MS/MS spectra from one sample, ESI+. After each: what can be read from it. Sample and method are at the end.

{"spectrum_id": "F1", "precursor": 317.2102, "charge": "1+", "peaks": [[55.055, 40, "C4H7+"], [56.965, 77], [67.055, 100, "C5H7+"], [79.055, 35, "C6H7+"], [81.070, 70, "C6H9+"], [91.055, 60, "C7H7+"], [93.070, 36, "C7H9+"], [95.050, 55, "C6H7O+"], [95.086, 31, "C7H11+"], [105.070, 43, "C8H9+"], [107.086, 45, "C8H11+"], [109.065, 34, "C7H9O+"], [109.101, 94, "C8H13+"], [119.086, 68, "C9H11+"], [123.081, 46, "C8H11O+"], [128.986, 31], [137.027, 20], [137.096, 86, "C9H13O+"], [151.075, 92, "C9H11O2+"], [189.127, 39, "C13H17O+"], [207.138, 51, "C13H19O2+"], [317.210, 40, "precursor"]]}
The ion is C20H29O3+. Possibly formed in the source. (p = 1.00). tR 13.3 min.

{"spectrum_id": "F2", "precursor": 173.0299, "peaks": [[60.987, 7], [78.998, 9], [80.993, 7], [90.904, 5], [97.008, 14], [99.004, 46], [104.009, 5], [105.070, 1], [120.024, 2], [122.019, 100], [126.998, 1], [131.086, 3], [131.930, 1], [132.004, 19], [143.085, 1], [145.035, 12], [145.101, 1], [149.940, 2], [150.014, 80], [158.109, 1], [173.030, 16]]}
Unknown. tR 13.3 min.

{"spectrum_id": "F3", "precursor": 275.2000, "charge": "1+", "peaks": [[67.055, 41, "C5H7+"], [79.055, 38, "C6H7+"], [81.070, 34, "C6H9+"], [91.055, 71, "C7H7+"], [93.070, 64, "C7H9+"], [95.086, 60, "C7H11+"], [105.070, 69, "C8H9+"], [107.086, 41, "C8H11+"], [109.065, 32, "C7H9O+"], [111.081, 38, "C7H11O+"], [119.086, 78, "C9H11+"], [121.101, 47, "C9H13+"], [131.086, 63, "C10H11+"], [133.101, 57, "C10H13+"], [135.081, 44, "C9H11O+"], [137.096, 39, "C9H13O+"], [143.086, 42, "C11H11+"], [145.101, 41, "C11H13+"], [157.101, 41, "C12H13+"], [159.117, 81, "C12H15+"], [173.132, 100, "C13H17+"], [275.200, 36, "precursor"]]}
The ion is C18H27O2+. Possibly formed in the source. (p = 1.00). tR 13.4 min.

{"spectrum_id": "F4", "precursor": 271.1431, "charge": "1+", "peaks": [[108.081, 16, "C7H10N+"], [168.081, 25, "C12H10N+"], [169.088, 11, "C12H11N+•"], [182.096, 15, "C13H12N+ loss of C3H7NO2"], [183.104, 18, "C13H13N+•"], [185.107, 11, "C12H13N2+ loss of C4H6O2"], [196.076, 14, "C13H10NO+ loss of C3H9NO"], [197.084, 15, "C13H11NO+•"], [198.128, 13, "C14H16N+ loss of C2H3NO2"], [199.087, 27, "C12H11N2O+ loss of C4H8O"], [199.123, 12, "C13H15N2+ loss of C3H4O2"], [210.091, 10, "C14H12NO+ loss of C2H7NO"], [211.099, 23, "C14H13NO+•"], [212.094, 20, "C13H12N2O+•"], [213.102, 40, "C13H13N2O+ loss of C3H6O"], [226.123, 54, "C15H16NO+ loss of CH3NO"], [227.118, 62, "C14H15N2O+ loss of C2H4O"], [228.126, 37, "C14H16N2O+•"], [243.149, 36, "C15H19N2O+ loss of CO"], [255.113, 55, "C15H15N2O2+ loss of CH4"], [256.121, 45, "C15H16N2O2+•"], [271.144, 100, "precursor"]]}
Likely formula C16H18N2O2 ([M+H]+, ion C16H19N2O2+). (p = 0.81). tR 13.4 min.

{"spectrum_id": "F5", "precursor": 233.1895, "charge": "1+", "peaks": [[67.055, 54, "C5H7+"], [79.055, 81, "C6H7+"], [81.070, 47, "C6H9+"], [91.055, 55, "C7H7+"], [93.070, 78, "C7H9+"], [95.050, 18, "C6H7O+"], [95.086, 25, "C7H11+"], [105.070, 31, "C8H9+"], [107.086, 37, "C8H11+"], [117.070, 13, "C9H9+"], [119.086, 23, "C9H11+"], [121.101, 34, "C9H13+"], [131.086, 28, "C10H11+"], [133.101, 25, "C10H13+"], [135.117, 49, "C10H15+ loss of C6H10O"], [145.101, 25, "C11H13+ loss of C5H12O"], [147.117, 16, "C11H15+ loss of C5H10O"], [149.132, 18, "C11H17+ loss of C5H8O"], [159.117, 21, "C12H15+ loss of C4H10O"], [173.133, 19, "C13H17+ loss of C3H8O"], [215.179, 62, "C16H23+ loss of H2O"], [233.190, 100, "precursor"]]}
The ion is C16H25O+. (p = 1.00). tR 13.5 min.

{"spectrum_id": "F6", "precursor": 261.2205, "charge": "1+", "peaks": [[55.055, 21, "C4H7+"], [67.055, 60, "C5H7+"], [69.070, 14, "C5H9+"], [79.055, 100, "C6H7+"], [81.070, 64, "C6H9+"], [91.055, 60, "C7H7+"], [93.070, 93, "C7H9+"], [95.050, 20, "C6H7O+"], [95.086, 46, "C7H11+"], [105.070, 27, "C8H9+"], [107.086, 54, "C8H11+"], [109.101, 13, "C8H13+"], [119.086, 20, "C9H11+"], [121.101, 37, "C9H13+"], [131.086, 16, "C10H11+"], [133.101, 14, "C10H13+"], [135.117, 36, "C10H15+"], [145.101, 17, "C11H13+"], [149.133, 29, "C11H17+"], [163.148, 13, "C12H19+ loss of C6H10O"], [243.211, 22, "C18H27+ loss of H2O"], [261.221, 84, "precursor"]]}
The ion is C18H29O+. (p = 1.00). tR 13.5 min.

{"spectrum_id": "F7", "precursor": 307.2260, "charge": "1+", "peaks": [[55.055, 24, "C4H7+"], [57.034, 29, "C3H5O+"], [67.055, 100, "C5H7+"], [69.071, 14, "C5H9+"], [79.055, 68, "C6H7+"], [81.070, 78, "C6H9+"], [91.055, 54, "C7H7+"], [93.070, 51, "C7H9+"], [95.086, 48, "C7H11+"], [105.070, 20, "C8H9+"], [107.086, 25, "C8H11+"], [109.101, 22, "C8H13+"], [117.070, 14, "C9H9+"], [119.086, 19, "C9H11+"], [121.101, 24, "C9H13+"], [131.086, 25, "C10H11+"], [133.101, 14, "C10H13+"], [135.117, 22, "C10H15+"], [149.132, 18, "C11H17+"], [159.117, 13, "C12H15+"], [215.179, 30, "C16H23+ loss of C3H8O3"], [307.227, 35, "precursor"]]}
The ion is C19H31O3+. (p = 1.00). tR 13.5 min.

{"spectrum_id": "F8", "precursor": 738.5056, "charge": "1+", "peaks": [[55.055, 26, "C4H7+"], [67.055, 100, "C5H7+"], [69.071, 16, "C5H9+"], [79.055, 56, "C6H7+"], [81.070, 76, "C6H9+"], [91.055, 39, "C7H7+"], [93.070, 45, "C7H9+"], [95.049, 9, "C6H7O+"], [95.086, 48, "C7H11+"], [105.070, 20, "C8H9+"], [107.086, 21, "C8H11+"], [109.101, 24, "C8H13+"], [119.086, 14, "C9H11+"], [121.101, 25, "C9H13+"], [133.101, 10, "C10H13+"], [135.117, 13, "C10H15+"], [161.132, 9, "C12H17+"], [184.074, 8, "C5H15NO4P+"], [304.264, 19, "C20H34NO+"], [306.279, 18, "C20H36NO+"], [337.274, 9, "C21H37O3+"], [597.488, 42]]}
The ion is C41H73NO8P+. Likely class: Glycerophospholipids. (p = 1.00). tR 13.7 min.

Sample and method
Sample origin: Arabidopsis thaliana
Mass spectrometer: Q Exactive
This injection: time: 1 h after wounding; genotype: sulfotransferase 2a mutant; treatment: wounding; material: leaves; setting: ambient light; method: C18 reverse phase, positive ESI, Q Exactive; extract: methanol-water (1:1)
Data set: Athaliana WT mutant 0-6h positive mode
Accession: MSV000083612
